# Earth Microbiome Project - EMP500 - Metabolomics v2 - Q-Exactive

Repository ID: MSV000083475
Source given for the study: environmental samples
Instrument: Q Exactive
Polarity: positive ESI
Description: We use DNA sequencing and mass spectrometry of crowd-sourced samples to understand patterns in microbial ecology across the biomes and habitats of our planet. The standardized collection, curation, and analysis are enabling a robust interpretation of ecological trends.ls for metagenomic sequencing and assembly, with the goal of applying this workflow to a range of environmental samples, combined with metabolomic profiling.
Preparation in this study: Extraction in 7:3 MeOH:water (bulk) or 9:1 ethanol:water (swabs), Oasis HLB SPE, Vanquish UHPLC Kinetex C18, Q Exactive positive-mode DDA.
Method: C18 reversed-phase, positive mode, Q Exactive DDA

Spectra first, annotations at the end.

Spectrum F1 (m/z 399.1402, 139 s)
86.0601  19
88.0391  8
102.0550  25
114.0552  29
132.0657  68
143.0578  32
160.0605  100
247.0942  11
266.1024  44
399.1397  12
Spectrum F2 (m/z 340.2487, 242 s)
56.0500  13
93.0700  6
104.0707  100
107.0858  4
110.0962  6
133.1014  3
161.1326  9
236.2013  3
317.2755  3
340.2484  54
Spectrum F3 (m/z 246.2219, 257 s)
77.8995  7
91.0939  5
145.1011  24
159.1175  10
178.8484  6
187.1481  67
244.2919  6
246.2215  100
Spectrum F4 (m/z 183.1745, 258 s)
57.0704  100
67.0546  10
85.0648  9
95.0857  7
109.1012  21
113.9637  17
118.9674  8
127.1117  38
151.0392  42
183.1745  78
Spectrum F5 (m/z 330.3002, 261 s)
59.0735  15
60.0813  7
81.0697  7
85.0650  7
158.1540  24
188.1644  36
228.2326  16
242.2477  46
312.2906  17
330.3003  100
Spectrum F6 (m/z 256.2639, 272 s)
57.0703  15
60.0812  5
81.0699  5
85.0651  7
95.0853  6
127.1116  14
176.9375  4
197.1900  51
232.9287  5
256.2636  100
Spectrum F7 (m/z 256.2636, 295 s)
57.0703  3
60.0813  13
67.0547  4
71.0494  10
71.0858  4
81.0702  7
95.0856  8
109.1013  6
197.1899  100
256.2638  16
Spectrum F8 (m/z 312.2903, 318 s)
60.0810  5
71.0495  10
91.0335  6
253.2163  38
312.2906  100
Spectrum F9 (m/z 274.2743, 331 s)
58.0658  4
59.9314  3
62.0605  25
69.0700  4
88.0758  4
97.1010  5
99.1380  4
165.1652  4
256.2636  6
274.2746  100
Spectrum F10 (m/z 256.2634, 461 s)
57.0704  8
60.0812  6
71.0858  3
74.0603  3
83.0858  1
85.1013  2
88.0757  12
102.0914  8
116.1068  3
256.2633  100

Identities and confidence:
F1 (399.1402): C17H23N2O9+; most likely C17H22N2O9 as [M+H]+. No structure assigned.
Peak formulas, by exact mass: 86.0601 = C4H8NO+ | 88.0391 = C3H6NO2+ | 102.0550 = C4H8NO2+ | 114.0552 = C5H8NO2+ | 132.0657 = C5H10NO3+ | 160.0605 = C6H10NO4+ | 266.1024 = C13H16NO5+ | 399.1397 = C17H23N2O9+ (precursor)
Candidates for C17H22N2O9 [M+H]+, with the chance of each: 0.14 COc1ccc(OC(=O)CN(CCN(CC(=O)O)CC(=O)O)CC(=O)O)cc1 (in silico) | 0.09 O=C(O)CN(CCN(CC(=O)O)C(Cc1ccc(O)cc1)C(=O)O)CC(=O)O | 0.77 something else
F2 (340.2487): Ion formula C19H34NO4+; adduct and structure open.
Peak formulas, by exact mass: 56.0500 = C3H6N+ | 93.0700 = C7H9+ | 104.0707 = C4H10NO2+ | 110.0962 = C7H12N+ | 161.1326 = C12H17+ | 340.2484 = C19H34NO4+ (precursor)
F3 (246.2219): Ion formula C17H28N+; adduct and structure open.
Peak formulas, by exact mass: 145.1011 = C11H13+ | 159.1175 = C12H15+ (loss of C5H13N) | 187.1481 = C14H19+ (loss of C3H9N) | 246.2215 = C17H28N+ (precursor)
F4 (183.1745): Ion formula C12H23O+; adduct and structure open.
Peak formulas, by exact mass: 57.0704 = C4H9+ | 67.0546 = C5H7+ | 85.0648 = C5H9O+ (loss of C7H14) | 95.0857 = C7H11+ (loss of C5H12O) | 109.1012 = C8H13+ (loss of C4H10O) | 127.1117 = C8H15O+ (loss of C4H8) | 183.1745 = C12H23O+ (precursor)
Candidates for C12H24O2 [M+H-H2O]+, with the chance of each: 0.07 CCCCCCCC(=O)CCC(C)O (in silico) | 0.04 CCCCCCCC(=O)CC(C)(C)O (in silico) | 0.89 something else
F5 (330.3002): Ion formula C19H40NO3+; adduct and structure open.
Peak formulas, by exact mass: 60.0813 = C3H10N+ | 81.0697 = C6H9+ | 85.0650 = C5H9O+ | 158.1540 = C9H20NO+ | 188.1644 = C10H22NO2+ | 228.2326 = C14H30NO+ | 242.2477 = C15H32NO+ (loss of C4H8O2) | 312.2906 = C19H38NO2+ (loss of H2O) | 330.3003 = C19H40NO3+ (precursor)
F6 (256.2639): C16H34NO+; most likely C16H34NO as [M]+. No structure assigned.
Peak formulas, by exact mass: 57.0703 = C4H9+ | 60.0812 = C3H10N+ | 81.0699 = C6H9+ | 85.0651 = C5H9O+ | 95.0853 = C7H11+ | 127.1116 = C8H15O+ | 197.1900 = C13H25O+ (loss of C3H9N) | 256.2636 = C16H34NO+ (precursor)
Candidates for C16H34NO [M]+, with the chance of each: 0.16 CCCCCCCC(=O)CCCCC[N+](C)(C)C (in silico) | 0.84 something else
F7 (256.2636): C16H34NO+; most likely C16H34NO as [M]+. No structure assigned.
Peak formulas, by exact mass: 60.0813 = C3H10N+ | 71.0494 = C4H7O+ | 71.0858 = C5H11+ | 81.0702 = C6H9+ | 95.0856 = C7H11+ | 109.1013 = C8H13+ | 197.1899 = C13H25O+ (loss of C3H9N) | 256.2638 = C16H34NO+ (precursor)
Candidates for C16H34NO [M]+, with the chance of each: 0.19 CCCCCCCCCC(=O)CCC[N+](C)(C)C (in silico) | 0.81 something else
F8 (312.2903): Ion formula C19H38NO2+; adduct and structure open.
Peak formulas, by exact mass: 60.0810 = C3H10N+ | 71.0495 = C4H7O+ | 253.2163 = C16H29O2+ (loss of C3H9N) | 312.2906 = C19H38NO2+ (precursor)
F9 (274.2743): C16H36NO2+; most likely C16H35NO2 as [M+H]+. No structure assigned. Class: Organonitrogen compounds.
Peak formulas, by exact mass: 58.0658 = C3H8N+ | 62.0605 = C2H8NO+ | 69.0700 = C5H9+ | 88.0758 = C4H10NO+ | 97.1010 = C7H13+ | 256.2636 = C16H34NO+ (loss of H2O) | 274.2746 = C16H36NO2+ (precursor)
Candidates for C16H35NO2 [M+H]+, with the chance of each: 0.26 2-(2-hydroxyethylamino)tetradecan-1-ol, CCCCCCCCCCCCC(CO)NCCO | 0.06 2-hydroxy-N,N-dimethyltetradecan-1-amine oxide, CCCCCCCCCCCCC(O)C[N+](C)(C)[O-] | 0.04 14-(2-hydroxyethylamino)tetradecan-1-ol, OCCCCCCCCCCCCCCNCCO | 0.64 something else
F10 (256.2634): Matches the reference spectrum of Palmitamide. Formula C16H33NO, ion [M+H]+, structure C(CCCCCCCCCCCC)CCC(N)=O. Chain, branch and double-bond positions are not determined.
Peak formulas, by exact mass: 57.0704 = C4H9+ | 71.0858 = C5H11+ | 74.0603 = C3H8NO+ | 83.0858 = C6H11+ | 85.1013 = C6H13+ | 88.0757 = C4H10NO+ | 102.0914 = C5H12NO+ | 116.1068 = C6H14NO+ | 256.2633 = C16H34NO+ (precursor)
